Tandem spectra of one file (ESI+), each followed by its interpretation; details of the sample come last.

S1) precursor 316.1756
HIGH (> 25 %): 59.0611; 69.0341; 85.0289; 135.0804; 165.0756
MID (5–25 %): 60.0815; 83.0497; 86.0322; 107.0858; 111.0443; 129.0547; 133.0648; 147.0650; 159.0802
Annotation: Level 3: CAR 8:2;O2 | C15H25NO6 | [M+H]+. RT = 0.8 min

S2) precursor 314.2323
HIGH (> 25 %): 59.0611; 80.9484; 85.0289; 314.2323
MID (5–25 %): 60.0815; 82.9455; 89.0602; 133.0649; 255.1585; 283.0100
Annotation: Peaks explained: 133.0649 C9H9O+, 85.0289 C4H5O2+, 60.0815 C3H10N+. CAR 10:1, C17H31NO4, [M+H]+; acylcarnitine by its class-specific fragments. Double-bond position and branching are not determined. RT = 0.7 min

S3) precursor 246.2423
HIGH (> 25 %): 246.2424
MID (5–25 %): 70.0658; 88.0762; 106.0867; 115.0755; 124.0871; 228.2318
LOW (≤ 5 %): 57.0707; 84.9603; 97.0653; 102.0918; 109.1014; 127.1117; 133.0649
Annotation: Assigned ions: 228.2318 C14H30NO+, 115.0755 C6H11O2+. The ion is C14H32NO2+. RT = 0.8 min

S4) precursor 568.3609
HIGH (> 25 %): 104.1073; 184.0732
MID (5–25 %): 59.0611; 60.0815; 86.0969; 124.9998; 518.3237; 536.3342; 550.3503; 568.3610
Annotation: Assigned ions: 550.3503 C27H53NO8P+, 518.3237 C26H49NO7P+, 104.1073 C5H14NO+, 86.0969 C5H12N+. C27H55NO9P+; most likely C27H54NO9P as [M+H]+. No structure assigned. RT = 0.8 min.
Chance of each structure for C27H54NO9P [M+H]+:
COC(=O)CCCCCCCCCCCCCCCCC(=O)OCC(O)COP(=O)([O-])OCC[N+](C)(C)C (in silico) 14%
other 86%

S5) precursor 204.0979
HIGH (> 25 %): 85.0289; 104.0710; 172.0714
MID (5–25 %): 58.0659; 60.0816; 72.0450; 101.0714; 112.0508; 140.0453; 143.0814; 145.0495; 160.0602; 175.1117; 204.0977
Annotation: The ion is C7H14N3O4+. Likely class: Carboxylic acids and derivatives. RT = 0.8 min

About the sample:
Sample origin: Homo sapiens
Run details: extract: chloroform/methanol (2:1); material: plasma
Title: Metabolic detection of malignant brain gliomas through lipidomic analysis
